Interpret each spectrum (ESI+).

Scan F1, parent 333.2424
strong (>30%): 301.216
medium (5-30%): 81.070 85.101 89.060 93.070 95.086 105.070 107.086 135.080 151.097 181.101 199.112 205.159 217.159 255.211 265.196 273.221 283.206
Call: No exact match. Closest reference: Prostaglandin A1, CCCCCC(O)C=CC1C=CC(=O)C1CCCCCCC(=O)O ([M+H-H2O]+ 319.2268), shifted by +14.0157 (+CH2). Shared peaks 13, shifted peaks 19. Ion formula C21H33O3+. The scaffold is a hypothesis. Observed at 657 s.
Fragment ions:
  81.070 C6H9+
  93.070 C7H9+
  95.086 C7H11+
  105.070 C8H9+
  107.086 C8H11+
  135.080 C9H11O+
  205.159 C14H21O+
  217.159 C15H21O+
  255.211 C19H27+ loss of C2H6O3
  273.221 C19H29O+ loss of C2H4O2
  283.206 C20H27O+ loss of CH6O2
  301.216 C20H29O2+ loss of CH4O

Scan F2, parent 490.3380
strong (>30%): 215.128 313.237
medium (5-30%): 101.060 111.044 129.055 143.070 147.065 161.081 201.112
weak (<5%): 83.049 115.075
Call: Ion C25H48NO8+, likely [M+NH4]+ of C25H44O8; structure open. (p = 0.99). Observed at 659 s.
Fragment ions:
  101.060 C5H9O2+
  111.044 C6H7O2+
  115.075 C6H11O2+
  129.055 C6H9O3+
  143.070 C7H11O3+
  147.065 C6H11O4+
  161.081 C7H13O4+
  201.112 C10H17O4+
  215.128 C11H19O4+
  313.237 C18H33O4+

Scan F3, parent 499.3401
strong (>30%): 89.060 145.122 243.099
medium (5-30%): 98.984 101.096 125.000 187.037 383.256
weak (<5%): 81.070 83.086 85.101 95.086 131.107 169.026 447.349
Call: Ion C24H52O8P+, likely [M+H]+ of C24H51O8P; structure open. Class: Organic phosphoric acids and derivatives. (p = 0.90). Observed at 651 s.
Fragment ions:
  89.060 C4H9O2+
  98.984 H4O4P+
  101.096 C6H13O+
  125.000 C2H6O4P+
  145.122 C8H17O2+
  187.037 C4H12O6P+
  243.099 C8H20O6P+
  383.256 C18H40O6P+

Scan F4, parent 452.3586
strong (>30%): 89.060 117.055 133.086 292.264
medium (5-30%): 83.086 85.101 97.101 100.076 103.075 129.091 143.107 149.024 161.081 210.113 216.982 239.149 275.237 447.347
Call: Composition C23H50NO7+; not identified further. Class: Carboxylic acids and derivatives. (p = 1.00). Observed at 672 s.
Fragment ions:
  83.086 C6H11+
  85.101 C6H13+
  89.060 C4H9O2+
  97.101 C7H13+
  103.075 C5H11O2+
  117.055 C5H9O3+
  129.091 C7H13O2+
  133.086 C6H13O3+
  143.107 C8H15O2+
  161.081 C7H13O4+
  210.113 C11H16NO3+
  239.149 C10H23O6+

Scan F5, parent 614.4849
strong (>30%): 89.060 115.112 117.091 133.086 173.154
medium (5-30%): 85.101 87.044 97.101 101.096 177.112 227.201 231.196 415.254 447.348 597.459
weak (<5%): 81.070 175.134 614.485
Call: Ion C31H68NO10+, likely [M+NH4]+ of C31H64O10; structure open. Class: Organooxygen compounds. (p = 0.93). Observed at 646 s.
Fragment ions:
  81.070 C6H9+
  85.101 C6H13+
  87.044 C4H7O2+
  89.060 C4H9O2+
  97.101 C7H13+
  101.096 C6H13O+
  115.112 C7H15O+
  117.091 C6H13O2+
  133.086 C6H13O3+
  173.154 C10H21O2+
  175.134 C9H19O3+
  177.112 C8H17O4+
  227.201 C14H27O2+
  231.196 C13H27O3+
  415.254 C18H39O10+
  597.459 C31H65O10+ loss of NH3
  614.485 C31H68NO10+ precursor
Possible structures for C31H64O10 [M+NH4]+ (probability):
  CCCCOCC(C)OCC(C)OCC(C)OCC(C)OCC(C)OCC(C)OCC(C)OCC(C)OCC(C)O, p=0.43
  CCCCOC(C)COC(C)COC(C)COC(C)COC(C)COC(C)COC(C)COC(C)COC(C)CO, p=0.14
  none of these, p=0.43

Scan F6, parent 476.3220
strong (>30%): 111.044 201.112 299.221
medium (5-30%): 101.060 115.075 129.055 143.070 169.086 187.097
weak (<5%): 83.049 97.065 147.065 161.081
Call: Ion C24H46NO8+, likely [M+NH4]+ of C24H42O8; structure open. (p = 0.99). Observed at 654 s.
Fragment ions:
  83.049 C5H7O+
  101.060 C5H9O2+
  111.044 C6H7O2+
  115.075 C6H11O2+
  129.055 C6H9O3+
  143.070 C7H11O3+
  169.086 C9H13O3+
  187.097 C9H15O4+
  201.112 C10H17O4+
  299.221 C17H31O4+

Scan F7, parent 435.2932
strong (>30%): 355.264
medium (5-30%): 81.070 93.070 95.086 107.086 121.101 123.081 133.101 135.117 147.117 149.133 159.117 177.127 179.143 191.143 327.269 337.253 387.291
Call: Formula only (level 4): ion C26H43O3S+; adduct uncertain. Observed at 677 s.
Fragment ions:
  81.070 C6H9+
  93.070 C7H9+
  95.086 C7H11+
  107.086 C8H11+
  121.101 C9H13+
  123.081 C8H11O+
  133.101 C10H13+
  135.117 C10H15+
  147.117 C11H15+
  149.133 C11H17+
  159.117 C12H15+
  177.127 C12H17O+
  179.143 C12H19O+
  191.143 C13H19O+
  327.269 C23H35O+
  337.253 C24H33O+ loss of C2H10O2S
  355.264 C24H35O2+ loss of C2H8OS
  387.291 C25H39O3+ loss of CH4S

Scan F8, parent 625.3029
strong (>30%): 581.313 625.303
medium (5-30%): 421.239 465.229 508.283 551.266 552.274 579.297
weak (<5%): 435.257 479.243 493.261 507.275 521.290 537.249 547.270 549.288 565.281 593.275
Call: Ion C36H41N4O6+, likely [M+H]+ of C36H40N4O6; structure open. Class: Tetrapyrroles and derivatives. (p = 0.97). Observed at 658 s.
Fragment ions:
  479.243 C29H35O6+
  493.261 C31H33N4O2+
  537.249 C32H33N4O4+ loss of C4H8O2
  547.270 C34H35N4O3+ loss of C2H6O3
  551.266 C33H35N4O4+ loss of C3H6O2
  565.281 C34H37N4O4+ loss of C2H4O2
  579.297 C35H39N4O4+ loss of CH2O2
  581.313 C35H41N4O4+ loss of CO2
  593.275 C35H37N4O5+ loss of CH4O
  625.303 C36H41N4O6+ precursor
Possible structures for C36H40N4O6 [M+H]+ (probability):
  C=Cc1c(C)c2cc3nc(c(CC(=O)OC)c4nc(cc5[nH]c(cc1[nH]2)c(C)c5CC)C(C)=C4C(=O)O)C(CCC(=O)OC)C3C, p=0.22
  none of these, p=0.78

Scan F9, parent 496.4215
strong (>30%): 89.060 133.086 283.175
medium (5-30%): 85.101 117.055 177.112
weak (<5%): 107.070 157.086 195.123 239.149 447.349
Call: Ion C26H58NO7+, likely [M+NH4]+ of C26H54O7; structure open. Class: Organooxygen compounds. (p = 0.91). Observed at 674 s.
Fragment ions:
  85.101 C6H13+
  117.055 C5H9O3+
  195.123 C8H19O5+
  239.149 C10H23O6+
  283.175 C12H27O7+
Possible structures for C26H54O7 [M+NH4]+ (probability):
  3,6,9,12,15,18-Hexaoxadotriacontan-1-ol, CCCCCCCCCCCCCCOCCOCCOCCOCCOCCOCCO, p=0.30
  CCCCCCCCCCCCC(C)OCCOCCOCCOCCOCCOCCO (in silico), p=0.07
  none of these, p=0.63

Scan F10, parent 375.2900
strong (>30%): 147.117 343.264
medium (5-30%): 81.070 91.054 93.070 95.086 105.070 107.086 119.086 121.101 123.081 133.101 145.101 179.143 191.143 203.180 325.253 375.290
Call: Composition C24H39O3+; not identified further. (p = 1.00). Observed at 676 s.
Fragment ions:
  81.070 C6H9+
  91.054 C7H7+
  93.070 C7H9+
  95.086 C7H11+
  105.070 C8H9+
  107.086 C8H11+
  119.086 C9H11+
  121.101 C9H13+
  123.081 C8H11O+
  133.101 C10H13+
  145.101 C11H13+
  147.117 C11H15+
  179.143 C12H19O+
  191.143 C13H19O+
  203.180 C15H23+
  325.253 C23H33O+ loss of CH6O2
  343.264 C23H35O2+ loss of CH4O
  375.290 C24H39O3+ precursor

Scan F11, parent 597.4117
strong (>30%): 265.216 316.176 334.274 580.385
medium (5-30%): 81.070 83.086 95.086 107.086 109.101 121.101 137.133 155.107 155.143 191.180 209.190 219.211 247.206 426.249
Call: Ion C32H57N2O8+, likely [M+NH4]+ of C32H53NO8; structure open. (p = 0.90). Observed at 680 s.
Fragment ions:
  81.070 C6H9+
  83.086 C6H11+
  95.086 C7H11+
  107.086 C8H11+
  109.101 C8H13+
  121.101 C9H13+
  137.133 C10H17+
  155.107 C9H15O2+
  155.143 C10H19O+
  191.180 C14H23+
  209.190 C14H25O+
  219.211 C16H27+
  247.206 C17H27O+
  265.216 C17H29O2+
  316.176 C15H26NO6+
  334.274 C21H36NO2+
  426.249 C22H36NO7+
  580.385 C32H54NO8+ loss of NH3

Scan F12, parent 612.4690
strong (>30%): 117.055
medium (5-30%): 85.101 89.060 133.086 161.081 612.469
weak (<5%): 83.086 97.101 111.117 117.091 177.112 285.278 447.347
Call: Ion C31H66NO10+, likely [M+NH4]+ of C31H62O10; structure open. Class: Carboxylic acids and derivatives. (p = 0.99). Observed at 687 s.
Fragment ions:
  85.101 C6H13+
  89.060 C4H9O2+
  117.055 C5H9O3+
  133.086 C6H13O3+
  161.081 C7H13O4+
  612.469 C31H66NO10+ precursor
Possible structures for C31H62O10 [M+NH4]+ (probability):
  CCCCCCCCCCCCCCOCCOCCOCCOCCOCCOCCOCCOCC(=O)OC (in silico), p=0.20
  none of these, p=0.80

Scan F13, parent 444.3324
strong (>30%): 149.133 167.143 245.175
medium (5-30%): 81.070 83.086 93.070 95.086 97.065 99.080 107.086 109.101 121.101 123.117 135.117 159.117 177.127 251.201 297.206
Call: Composition C24H46NO6+; not identified further. (p = 0.97). Observed at 648 s.
Fragment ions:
  81.070 C6H9+
  83.086 C6H11+
  93.070 C7H9+
  95.086 C7H11+
  97.065 C6H9O+
  99.080 C6H11O+
  107.086 C8H11+
  109.101 C8H13+
  121.101 C9H13+
  123.117 C9H15+
  135.117 C10H15+
  149.133 C11H17+
  159.117 C12H15+
  167.143 C11H19O+
  177.127 C12H17O+
  245.175 C13H25O4+
  251.201 C16H27O2+
  297.206 C17H29O4+

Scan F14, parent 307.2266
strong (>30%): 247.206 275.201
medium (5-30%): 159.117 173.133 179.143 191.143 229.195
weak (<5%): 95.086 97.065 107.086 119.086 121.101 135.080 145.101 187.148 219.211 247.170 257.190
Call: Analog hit: Canangalia H | COC(=O)C=C(C)CCC1C(C)(O)CCC(O)C1(C)C | [M+H-2H2O]+ | delta +58.0419 | +C3H6O. 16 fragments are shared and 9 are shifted. That gives C19H31O3+. Treat the relationship as a lead only. Observed at 643 s.
Fragment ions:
  95.086 C7H11+
  97.065 C6H9O+
  107.086 C8H11+
  119.086 C9H11+
  121.101 C9H13+
  145.101 C11H13+
  159.117 C12H15+
  173.133 C13H17+
  179.143 C12H19O+
  191.143 C13H19O+
  247.206 C17H27O+ loss of C2H4O2
  257.190 C18H25O+ loss of CH6O2
  275.201 C18H27O2+ loss of CH4O

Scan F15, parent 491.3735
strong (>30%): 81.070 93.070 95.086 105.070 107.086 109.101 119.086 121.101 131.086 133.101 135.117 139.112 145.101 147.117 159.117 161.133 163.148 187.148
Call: Composition C30H51O5+; not identified further. (p = 1.00). Observed at 671 s.
Fragment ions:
  81.070 C6H9+
  93.070 C7H9+
  95.086 C7H11+
  105.070 C8H9+
  107.086 C8H11+
  109.101 C8H13+
  119.086 C9H11+
  121.101 C9H13+
  131.086 C10H11+
  133.101 C10H13+
  135.117 C10H15+
  139.112 C9H15O+
  145.101 C11H13+
  147.117 C11H15+
  159.117 C12H15+
  161.133 C12H17+
  163.148 C12H19+
  187.148 C14H19+

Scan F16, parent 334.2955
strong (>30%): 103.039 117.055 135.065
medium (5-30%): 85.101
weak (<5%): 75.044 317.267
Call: Ion C18H40NO4+, likely [M+NH4]+ of C18H36O4; structure open. (p = 0.96). Observed at 683 s.
Fragment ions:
  85.101 C6H13+
  103.039 C4H7O3+
  117.055 C5H9O3+
  135.065 C5H11O4+
Possible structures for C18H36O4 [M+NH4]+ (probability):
  methyl 2-(2-tridecoxyethoxy)acetate, CCCCCCCCCCCCCOCCOCC(=O)OC, p=0.42
  none of these, p=0.58

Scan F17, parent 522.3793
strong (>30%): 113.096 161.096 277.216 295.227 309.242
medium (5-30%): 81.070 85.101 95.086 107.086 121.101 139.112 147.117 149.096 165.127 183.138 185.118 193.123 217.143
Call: Composition C30H52NO6+; not identified further. (p = 0.91). Observed at 679 s.
Fragment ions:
  81.070 C6H9+
  85.101 C6H13+
  95.086 C7H11+
  107.086 C8H11+
  113.096 C7H13O+
  121.101 C9H13+
  139.112 C9H15O+
  147.117 C11H15+
  149.096 C10H13O+
  161.096 C11H13O+
  165.127 C11H17O+
  183.138 C11H19O2+
  185.118 C10H17O3+
  193.123 C12H17O2+
  217.143 C11H21O4+
  277.216 C18H29O2+
  295.227 C18H31O3+
  309.242 C19H33O3+

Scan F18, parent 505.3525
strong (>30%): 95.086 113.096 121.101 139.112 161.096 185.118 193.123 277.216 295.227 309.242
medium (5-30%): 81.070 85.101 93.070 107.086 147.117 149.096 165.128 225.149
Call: Composition C30H49O6+; not identified further. (p = 0.98). Observed at 680 s.
Fragment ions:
  81.070 C6H9+
  85.101 C6H13+
  93.070 C7H9+
  95.086 C7H11+
  107.086 C8H11+
  113.096 C7H13O+
  121.101 C9H13+
  139.112 C9H15O+
  147.117 C11H15+
  149.096 C10H13O+
  161.096 C11H13O+
  165.128 C11H17O+
  185.118 C10H17O3+
  193.123 C12H17O2+
  225.149 C13H21O3+
  277.216 C18H29O2+
  295.227 C18H31O3+
  309.242 C19H33O3+

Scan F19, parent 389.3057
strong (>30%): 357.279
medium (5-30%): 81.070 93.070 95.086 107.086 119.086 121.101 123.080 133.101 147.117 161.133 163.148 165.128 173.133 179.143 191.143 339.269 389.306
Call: Composition C25H41O3+; not identified further. (p = 1.00). Observed at 685 s.
Fragment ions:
  81.070 C6H9+
  93.070 C7H9+
  95.086 C7H11+
  107.086 C8H11+
  119.086 C9H11+
  121.101 C9H13+
  123.080 C8H11O+
  133.101 C10H13+
  147.117 C11H15+
  161.133 C12H17+
  163.148 C12H19+
  165.128 C11H17O+
  173.133 C13H17+
  179.143 C12H19O+
  191.143 C13H19O+
  339.269 C24H35O+ loss of CH6O2
  357.279 C24H37O2+ loss of CH4O
  389.306 C25H41O3+ precursor

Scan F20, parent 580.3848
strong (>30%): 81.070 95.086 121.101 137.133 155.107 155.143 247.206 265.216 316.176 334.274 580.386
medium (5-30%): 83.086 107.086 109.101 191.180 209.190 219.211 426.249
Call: Composition C32H54NO8+; not identified further. (p = 0.99). Observed at 680 s.
Fragment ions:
  81.070 C6H9+
  83.086 C6H11+
  95.086 C7H11+
  107.086 C8H11+
  109.101 C8H13+
  121.101 C9H13+
  137.133 C10H17+
  155.107 C9H15O2+
  155.143 C10H19O+
  191.180 C14H23+
  209.190 C14H25O+
  219.211 C16H27+
  247.206 C17H27O+
  265.216 C17H29O2+
  316.176 C15H26NO6+
  334.274 C21H36NO2+
  426.249 C22H36NO7+
  580.386 C32H54NO8+ precursor

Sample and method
Source given for the study: environmental samples
MS platform: Q Exactive
Setting: coral reef, Moorea
Extract: solid-phase extraction (PPL)
Material: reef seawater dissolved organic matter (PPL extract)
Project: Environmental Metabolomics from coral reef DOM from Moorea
